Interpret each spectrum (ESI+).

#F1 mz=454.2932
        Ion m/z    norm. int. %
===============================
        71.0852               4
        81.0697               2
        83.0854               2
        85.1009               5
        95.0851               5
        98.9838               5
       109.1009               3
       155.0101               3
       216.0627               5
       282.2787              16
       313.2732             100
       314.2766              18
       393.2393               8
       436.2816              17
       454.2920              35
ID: LPE 16:0, C21H44NO7P, [M+H]+; lysophosphatidylethanolamine by its class-specific fragments. The spectrum gives chain length, not branching or attachment site. RT 760 s.
Annotated peaks: m/z 454.2920 C21H45NO7P+ precursor; m/z 436.2816 C21H43NO6P+ loss of H2O; m/z 393.2393 C19H38O6P+ loss of C2H7NO; m/z 313.2732 C19H37O3+; m/z 282.2787 C18H36NO+; m/z 216.0627 C5H15NO6P+; m/z 98.9838 H4O4P+; m/z 95.0851 C7H11+; m/z 85.1009 C6H13+

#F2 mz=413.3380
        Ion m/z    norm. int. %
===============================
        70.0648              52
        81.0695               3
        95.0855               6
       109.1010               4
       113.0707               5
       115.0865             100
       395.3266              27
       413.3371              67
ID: Likely formula C23H44N2O4 ([M+H]+, ion C23H45N2O4+). Class: Carboxylic acids and derivatives. RT 709 s.
Annotated peaks: m/z 413.3371 C23H45N2O4+ precursor; m/z 395.3266 C23H43N2O3+ loss of H2O; m/z 115.0865 C5H11N2O+; m/z 113.0707 C5H9N2O+; m/z 95.0855 C7H11+; m/z 70.0648 C4H8N+

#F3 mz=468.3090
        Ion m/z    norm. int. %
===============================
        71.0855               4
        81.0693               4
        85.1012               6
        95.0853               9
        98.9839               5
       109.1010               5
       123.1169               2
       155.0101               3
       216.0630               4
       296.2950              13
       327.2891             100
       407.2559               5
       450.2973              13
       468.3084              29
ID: lysophosphatidylethanolamine; LPE 17:0; C22H46NO7P; [M+H]+. RT 785 s.
Annotated peaks: m/z 468.3084 C22H47NO7P+ precursor; m/z 450.2973 C22H45NO6P+ loss of H2O; m/z 407.2559 C20H40O6P+ loss of C2H7NO; m/z 327.2891 C20H39O3+; m/z 296.2950 C19H38NO+; m/z 109.1010 C8H13+; m/z 98.9839 H4O4P+; m/z 95.0853 C7H11+; m/z 85.1012 C6H13+; m/z 81.0693 C6H9+; m/z 71.0855 C5H11+

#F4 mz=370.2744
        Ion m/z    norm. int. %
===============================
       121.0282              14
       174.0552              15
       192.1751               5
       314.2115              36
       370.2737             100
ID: Composition C24H36NO2+; not identified further. RT 760 s.
Annotated peaks: m/z 370.2737 C24H36NO2+ precursor; m/z 314.2115 C20H28NO2+ loss of C4H8; m/z 192.1751 C13H22N+; m/z 174.0552 C10H8NO2+; m/z 121.0282 C7H5O2+

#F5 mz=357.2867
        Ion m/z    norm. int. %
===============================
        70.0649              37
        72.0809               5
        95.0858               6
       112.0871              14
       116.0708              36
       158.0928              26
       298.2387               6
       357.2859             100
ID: C18H36N4O3, [M+H]+: Arg-C12:0 or an isomer (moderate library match). C(CCCCCC)CCCCC(=O)NC(CCCN=C(N)N)C(=O)O Chain isomers are possible. Class: Organic acids and derivatives > Carboxylic acids and derivatives. RT 618 s.
Annotated peaks: m/z 357.2859 C18H37N4O3+ precursor; m/z 158.0928 C6H12N3O2+; m/z 116.0708 C5H10NO2+; m/z 112.0871 C5H10N3+; m/z 95.0858 C7H11+; m/z 72.0809 C4H10N+; m/z 70.0649 C4H8N+

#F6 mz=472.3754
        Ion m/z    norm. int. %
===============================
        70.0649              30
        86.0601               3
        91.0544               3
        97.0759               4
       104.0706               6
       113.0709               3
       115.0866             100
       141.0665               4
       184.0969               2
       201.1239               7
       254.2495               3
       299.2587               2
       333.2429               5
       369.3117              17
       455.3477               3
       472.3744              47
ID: Likely formula C25H49N3O5 ([M+H]+, ion C25H50N3O5+). RT 690 s.
Ranked candidates for C25H49N3O5 [M+H]+: CCCCCCCCCCCCCC(O)CC(=O)NC(CCCN)C(=O)NCCCC(=O)O (in silico) 15%; not listed 85%
Annotated peaks: m/z 472.3744 C25H50N3O5+ precursor; m/z 369.3117 C21H41N2O3+; m/z 201.1239 C9H17N2O3+; m/z 141.0665 C6H9N2O2+; m/z 115.0866 C5H11N2O+; m/z 104.0706 C4H10NO2+; m/z 97.0759 C5H9N2+; m/z 70.0649 C4H8N+

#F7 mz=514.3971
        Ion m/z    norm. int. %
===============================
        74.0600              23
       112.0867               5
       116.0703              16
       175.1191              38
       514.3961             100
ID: Composition C26H52N5O5+; not identified further. RT 755 s.
Annotated peaks: m/z 514.3961 C26H52N5O5+ precursor; m/z 175.1191 C6H15N4O2+; m/z 116.0703 C5H10NO2+; m/z 112.0867 C5H10N3+; m/z 74.0600 C3H8NO+

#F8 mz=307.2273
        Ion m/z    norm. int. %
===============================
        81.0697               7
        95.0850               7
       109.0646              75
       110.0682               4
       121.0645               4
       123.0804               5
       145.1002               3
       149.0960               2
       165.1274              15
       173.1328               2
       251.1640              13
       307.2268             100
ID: Composition C19H31O3+; not identified further. RT 755 s.
Annotated peaks: m/z 307.2268 C19H31O3+ precursor; m/z 251.1640 C15H23O3+ loss of C4H8; m/z 165.1274 C11H17O+; m/z 123.0804 C8H11O+; m/z 121.0645 C8H9O+; m/z 109.0646 C7H9O+; m/z 95.0850 C7H11+; m/z 81.0697 C6H9+

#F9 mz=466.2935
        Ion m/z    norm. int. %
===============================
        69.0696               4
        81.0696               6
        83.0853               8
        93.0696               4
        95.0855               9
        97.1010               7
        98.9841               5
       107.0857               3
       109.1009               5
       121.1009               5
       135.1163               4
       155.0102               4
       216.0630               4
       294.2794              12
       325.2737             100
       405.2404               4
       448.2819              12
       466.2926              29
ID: Lipid: LPE 17:1 (C22H44NO7P, [M+H]+). The chain is known only by its carbons and double bonds. RT 744 s.
Annotated peaks: m/z 466.2926 C22H45NO7P+ precursor; m/z 448.2819 C22H43NO6P+ loss of H2O; m/z 405.2404 C20H38O6P+ loss of C2H7NO; m/z 325.2737 C20H37O3+; m/z 294.2794 C19H36NO+; m/z 216.0630 C5H15NO6P+; m/z 135.1163 C10H15+; m/z 121.1009 C9H13+; m/z 109.1009 C8H13+; m/z 98.9841 H4O4P+; m/z 97.1010 C7H13+; m/z 95.0855 C7H11+; m/z 83.0853 C6H11+; m/z 81.0696 C6H9+; m/z 69.0696 C5H9+

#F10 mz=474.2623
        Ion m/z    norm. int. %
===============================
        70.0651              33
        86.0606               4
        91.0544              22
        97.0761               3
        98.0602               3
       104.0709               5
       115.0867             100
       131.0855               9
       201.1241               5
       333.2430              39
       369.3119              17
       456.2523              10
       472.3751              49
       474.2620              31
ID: Lipid: LPE 18:4 (C23H40NO7P, [M+H]+). RT 687 s.
Annotated peaks: m/z 474.2620 C23H41NO7P+ precursor; m/z 333.2430 C21H33O3+; m/z 131.0855 C10H11+; m/z 104.0709 C4H10NO2+; m/z 91.0544 C7H7+; m/z 86.0606 C4H8NO+; m/z 70.0651 C4H8N+

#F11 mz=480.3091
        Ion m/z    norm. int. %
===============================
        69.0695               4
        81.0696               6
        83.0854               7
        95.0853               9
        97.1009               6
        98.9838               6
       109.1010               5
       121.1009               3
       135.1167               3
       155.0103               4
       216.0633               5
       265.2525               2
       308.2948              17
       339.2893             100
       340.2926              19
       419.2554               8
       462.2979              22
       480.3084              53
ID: lysophosphatidylethanolamine; LPE 18:1; C23H46NO7P; [M+H]+. RT 777 s.
Annotated peaks: m/z 480.3084 C23H47NO7P+ precursor; m/z 462.2979 C23H45NO6P+ loss of H2O; m/z 419.2554 C21H40O6P+ loss of C2H7NO; m/z 339.2893 C21H39O3+; m/z 308.2948 C20H38NO+; m/z 216.0633 C5H15NO6P+; m/z 109.1010 C8H13+; m/z 98.9838 H4O4P+; m/z 97.1009 C7H13+; m/z 95.0853 C7H11+; m/z 83.0854 C6H11+; m/z 81.0696 C6H9+

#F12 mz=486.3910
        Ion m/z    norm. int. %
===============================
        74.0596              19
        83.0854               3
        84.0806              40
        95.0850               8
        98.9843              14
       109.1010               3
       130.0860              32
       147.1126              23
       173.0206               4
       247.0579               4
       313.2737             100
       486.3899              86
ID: Likely formula C26H51N3O5 ([M+H]+, ion C26H52N3O5+). Class: Carboxylic acids and derivatives. RT 744 s.
Ranked candidates for C26H51N3O5 [M+H]+: CCCCCCCCCCCCCCCC(=O)NC(CCCCN)C(=O)NC(C(=O)O)C(C)O 17%; CCCCCCCCCCCCCCCC(=O)NC(C(=O)NC(CCCCN)C(=O)O)C(C)O (in silico) 7%; CCCCCCCCCCCCCCCC(=O)OC(C)C(N)C(=O)NC(CCCCN)C(=O)O (in silico) 5%; not listed 71%
Annotated peaks: m/z 486.3899 C26H52N3O5+ precursor; m/z 313.2737 C19H37O3+; m/z 147.1126 C6H15N2O2+; m/z 130.0860 C6H12NO2+; m/z 95.0850 C7H11+; m/z 84.0806 C5H10N+; m/z 74.0596 C3H8NO+

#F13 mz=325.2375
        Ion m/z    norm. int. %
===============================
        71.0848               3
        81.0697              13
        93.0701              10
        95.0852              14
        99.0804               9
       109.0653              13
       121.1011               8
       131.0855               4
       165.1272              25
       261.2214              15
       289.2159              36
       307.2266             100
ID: Likely formula C19H32O4 ([M+H]+, ion C19H33O4+). RT 742 s.
Annotated peaks: m/z 307.2266 C19H31O3+ loss of H2O; m/z 289.2159 C19H29O2+ loss of 2 H2O; m/z 261.2214 C18H29O+ loss of CH2O2 + H2O; m/z 165.1272 C11H17O+; m/z 121.1011 C9H13+; m/z 109.0653 C7H9O+; m/z 99.0804 C6H11O+; m/z 95.0852 C7H11+; m/z 93.0701 C7H9+; m/z 81.0697 C6H9+

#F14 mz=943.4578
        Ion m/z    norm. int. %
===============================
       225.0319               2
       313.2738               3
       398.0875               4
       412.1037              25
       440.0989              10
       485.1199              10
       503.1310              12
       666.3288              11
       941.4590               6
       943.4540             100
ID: Unassigned. RT 749 s.

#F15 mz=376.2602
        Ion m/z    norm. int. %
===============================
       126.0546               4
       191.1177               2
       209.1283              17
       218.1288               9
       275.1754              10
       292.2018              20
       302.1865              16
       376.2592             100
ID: Composition C21H34N3O3+; not identified further. Class: Benzene and substituted derivatives. RT 630 s.
Annotated peaks: m/z 376.2592 C21H34N3O3+ precursor; m/z 302.1865 C17H24N3O2+ loss of C4H10O; m/z 292.2018 C16H26N3O2+ loss of C5H8O; m/z 275.1754 C16H23N2O2+; m/z 218.1288 C12H16N3O+; m/z 209.1283 C11H17N2O2+; m/z 191.1177 C11H15N2O+; m/z 126.0546 C6H8NO2+

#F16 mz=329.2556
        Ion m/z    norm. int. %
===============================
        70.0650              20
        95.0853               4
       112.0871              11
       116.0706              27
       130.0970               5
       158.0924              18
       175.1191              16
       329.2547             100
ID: Likely formula C16H32N4O3 ([M+H]+, ion C16H33N4O3+). Class: Carboxylic acids and derivatives. RT 519 s.
Annotated peaks: m/z 329.2547 C16H33N4O3+ precursor; m/z 175.1191 C6H15N4O2+; m/z 158.0924 C6H12N3O2+; m/z 130.0970 C5H12N3O+; m/z 116.0706 C5H10NO2+; m/z 112.0871 C5H10N3+; m/z 95.0853 C7H11+; m/z 70.0650 C4H8N+

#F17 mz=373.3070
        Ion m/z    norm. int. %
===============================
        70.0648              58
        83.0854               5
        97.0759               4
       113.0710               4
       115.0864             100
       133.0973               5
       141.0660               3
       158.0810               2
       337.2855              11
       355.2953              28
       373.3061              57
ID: Likely formula C20H40N2O4 ([M+H]+, ion C20H41N2O4+). Class: Carboxylic acids and derivatives. RT 647 s.
Annotated peaks: m/z 373.3061 C20H41N2O4+ precursor; m/z 355.2953 C20H39N2O3+ loss of H2O; m/z 337.2855 C20H37N2O2+ loss of 2 H2O; m/z 133.0973 C5H13N2O2+; m/z 115.0864 C5H11N2O+; m/z 97.0759 C5H9N2+; m/z 83.0854 C6H11+; m/z 70.0648 C4H8N+

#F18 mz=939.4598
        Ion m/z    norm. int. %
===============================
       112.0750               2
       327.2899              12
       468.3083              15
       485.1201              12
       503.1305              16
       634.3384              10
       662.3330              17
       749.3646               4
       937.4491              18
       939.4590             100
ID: No confident match or formula. RT 786 s.

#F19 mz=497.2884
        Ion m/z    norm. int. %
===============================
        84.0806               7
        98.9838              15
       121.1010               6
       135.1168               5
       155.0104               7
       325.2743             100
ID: Likely formula C23H45O9P ([M+H]+, ion C23H46O9P+). Class: Glycerophospholipids. RT 734 s.
Annotated peaks: m/z 325.2743 C20H37O3+; m/z 155.0104 C3H8O5P+; m/z 135.1168 C10H15+; m/z 121.1010 C9H13+; m/z 98.9838 H4O4P+

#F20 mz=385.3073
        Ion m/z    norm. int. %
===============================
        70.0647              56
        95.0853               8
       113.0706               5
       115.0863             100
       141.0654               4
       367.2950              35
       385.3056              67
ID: Likely formula C21H40N2O4 ([M+H]+, ion C21H41N2O4+). Class: Carboxylic acids and derivatives. RT 647 s.
Annotated peaks: m/z 385.3056 C21H41N2O4+ precursor; m/z 367.2950 C21H39N2O3+ loss of H2O; m/z 115.0863 C5H11N2O+; m/z 113.0706 C5H9N2O+; m/z 95.0853 C7H11+; m/z 70.0647 C4H8N+

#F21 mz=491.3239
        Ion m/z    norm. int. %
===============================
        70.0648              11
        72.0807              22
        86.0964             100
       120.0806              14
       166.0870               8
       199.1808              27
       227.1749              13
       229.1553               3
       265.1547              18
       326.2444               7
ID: Likely formula C26H42N4O5 ([M+H]+, ion C26H43N4O5+). Class: Polypeptides. RT 434 s.
Ranked candidates for C26H42N4O5 [M+H]+: CC(C)CC(N)C(=O)NC(CC(C)C)C(=O)NC(C(=O)NC(Cc1ccccc1)C(=O)O)C(C)C 13%; CCC(C)C(NC(=O)C(N)CC(C)C)C(=O)NC(C(=O)NC(Cc1ccccc1)C(=O)O)C(C)C (in silico) 3%; not listed 84%
Annotated peaks: m/z 326.2444 C17H32N3O3+; m/z 265.1547 C14H21N2O3+; m/z 227.1749 C12H23N2O2+; m/z 199.1808 C11H23N2O+; m/z 166.0870 C9H12NO2+; m/z 120.0806 C8H10N+; m/z 86.0964 C5H12N+; m/z 72.0807 C4H10N+; m/z 70.0648 C4H8N+

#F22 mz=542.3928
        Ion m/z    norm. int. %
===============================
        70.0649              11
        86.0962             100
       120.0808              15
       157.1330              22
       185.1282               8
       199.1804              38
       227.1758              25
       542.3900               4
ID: Composition C27H52N5O6+; not identified further. RT 452 s.
Annotated peaks: m/z 542.3900 C27H52N5O6+ precursor; m/z 227.1758 C12H23N2O2+; m/z 199.1804 C11H23N2O+; m/z 185.1282 C9H17N2O2+; m/z 157.1330 C8H17N2O+; m/z 120.0808 C8H10N+; m/z 86.0962 C5H12N+; m/z 70.0649 C4H8N+

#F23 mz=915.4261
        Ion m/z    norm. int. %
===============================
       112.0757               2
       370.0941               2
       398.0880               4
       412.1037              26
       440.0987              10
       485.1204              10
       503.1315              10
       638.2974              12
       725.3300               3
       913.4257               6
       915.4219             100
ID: No confident match or formula. RT 668 s.

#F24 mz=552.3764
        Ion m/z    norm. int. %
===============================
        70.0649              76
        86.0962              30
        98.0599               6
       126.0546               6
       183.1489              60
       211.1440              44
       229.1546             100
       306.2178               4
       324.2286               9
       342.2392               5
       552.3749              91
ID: Likely formula C28H49N5O6 ([M+H]+, ion C28H50N5O6+). Class: Carboxylic acids and derivatives. RT 452 s.
Ranked candidates for C28H49N5O6 [M+H]+: CC(C)CC(N)C(=O)N1CCCC1C(=O)NC(CC(C)C)C(=O)N1CCCC1C(=O)NC(CC(C)C)C(=O)O 22%; CCC(C)C(N)C(=O)N1CCCC1C(=O)NC(C(=O)N1CCCC1C(=O)NC(C(=O)O)C(C)CC)C(C)CC (in silico) 14%; not listed 64%
Annotated peaks: m/z 552.3749 C28H50N5O6+ precursor; m/z 342.2392 C17H32N3O4+; m/z 324.2286 C17H30N3O3+; m/z 229.1546 C11H21N2O3+; m/z 211.1440 C11H19N2O2+; m/z 183.1489 C10H19N2O+; m/z 126.0546 C6H8NO2+; m/z 98.0599 C5H8NO+; m/z 86.0962 C5H12N+; m/z 70.0649 C4H8N+

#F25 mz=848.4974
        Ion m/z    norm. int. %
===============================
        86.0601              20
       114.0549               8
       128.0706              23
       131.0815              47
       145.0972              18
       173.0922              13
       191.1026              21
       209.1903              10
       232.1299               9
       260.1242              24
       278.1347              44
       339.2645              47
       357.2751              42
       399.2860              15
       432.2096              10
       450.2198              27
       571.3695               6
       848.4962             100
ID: Likely formula C38H69N7O14 ([M+H]+, ion C38H70N7O14+). RT 636 s.
Ranked candidates for C38H69N7O14 [M+H]+: CCCCCCCCCCCC(O)CC(=O)NC(CCCN(O)C(C)=O)C(=O)NC(CCCN(O)C(C)=O)C(=O)NC(CO)C(=O)NC(CCCN(O)C(C)=O)C(=O)O (in silico) 20%; not listed 80%
Annotated peaks: m/z 848.4962 C38H70N7O14+ precursor; m/z 339.2645 C19H35N2O3+; m/z 260.1242 C10H18N3O5+; m/z 209.1903 C14H25O+; m/z 191.1026 C7H15N2O4+; m/z 173.0922 C7H13N2O3+; m/z 145.0972 C6H13N2O2+; m/z 131.0815 C5H11N2O2+; m/z 128.0706 C6H10NO2+; m/z 114.0549 C5H8NO2+; m/z 86.0601 C4H8NO+

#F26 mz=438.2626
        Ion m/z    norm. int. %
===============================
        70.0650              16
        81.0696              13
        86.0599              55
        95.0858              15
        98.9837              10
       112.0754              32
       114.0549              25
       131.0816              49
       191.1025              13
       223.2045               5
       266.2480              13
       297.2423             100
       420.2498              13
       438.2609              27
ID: lysophosphatidylethanolamine; LPE 15:1; C20H40NO7P; [M+H]+. Double-bond position and branching are not determined. RT 678 s.
Annotated peaks: m/z 438.2609 C20H41NO7P+ precursor; m/z 420.2498 C20H39NO6P+ loss of H2O; m/z 297.2423 C18H33O3+; m/z 266.2480 C17H32NO+; m/z 223.2045 C15H27O+; m/z 114.0549 C5H8NO2+; m/z 112.0754 C6H10NO+; m/z 98.9837 H4O4P+; m/z 95.0858 C7H11+; m/z 86.0599 C4H8NO+; m/z 81.0696 C6H9+; m/z 70.0650 C4H8N+

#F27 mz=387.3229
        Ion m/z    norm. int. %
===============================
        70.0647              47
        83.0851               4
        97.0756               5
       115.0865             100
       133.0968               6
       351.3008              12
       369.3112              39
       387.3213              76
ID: C21H42N2O4, [M+H]+: 3-hydroxyhexadecanoyl ornithine or an isomer (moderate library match). CCCCCCCCCCCCCC(O)CC(=O)NC(CCCN)C(=O)O Ambiguous: (3-hydroxypentadecanoyl)lysine fits too. RT 685 s.
Annotated peaks: m/z 387.3213 C21H43N2O4+ precursor; m/z 369.3112 C21H41N2O3+ loss of H2O; m/z 351.3008 C21H39N2O2+ loss of 2 H2O; m/z 133.0968 C5H13N2O2+; m/z 115.0865 C5H11N2O+; m/z 83.0851 C6H11+; m/z 70.0647 C4H8N+

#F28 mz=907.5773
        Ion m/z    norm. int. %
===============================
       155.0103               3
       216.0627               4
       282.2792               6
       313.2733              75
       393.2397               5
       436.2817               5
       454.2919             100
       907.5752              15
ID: Composition C42H89N2O14P2+; not identified further. Class: Glycerophospholipids. RT 761 s.
Annotated peaks: m/z 907.5752 C42H89N2O14P2+ precursor; m/z 454.2919 C21H45NO7P+; m/z 436.2817 C21H43NO6P+; m/z 393.2397 C19H38O6P+; m/z 313.2733 C19H37O3+; m/z 282.2792 C18H36NO+; m/z 216.0627 C5H15NO6P+

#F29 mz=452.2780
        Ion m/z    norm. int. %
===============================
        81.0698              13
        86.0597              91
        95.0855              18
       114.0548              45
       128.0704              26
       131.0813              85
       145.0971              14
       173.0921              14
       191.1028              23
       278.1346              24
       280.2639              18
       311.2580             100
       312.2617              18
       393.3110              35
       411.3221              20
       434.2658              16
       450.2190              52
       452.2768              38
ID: lysophosphatidylethanolamine; LPE 16:1; C21H42NO7P; [M+H]+. RT 721 s.
Annotated peaks: m/z 452.2768 C21H43NO7P+ precursor; m/z 434.2658 C21H41NO6P+ loss of H2O; m/z 311.2580 C19H35O3+; m/z 280.2639 C18H34NO+; m/z 128.0704 C6H10NO2+; m/z 114.0548 C5H8NO2+; m/z 95.0855 C7H11+; m/z 86.0597 C4H8NO+; m/z 81.0698 C6H9+

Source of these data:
Species: Vibrio
Mass spectrometer: impact II
Sample: medium: agar; strain: Of-T7-21; extract: Lyophilized
Title: Bacterial Isolates from Scleractinia Coral
Accession: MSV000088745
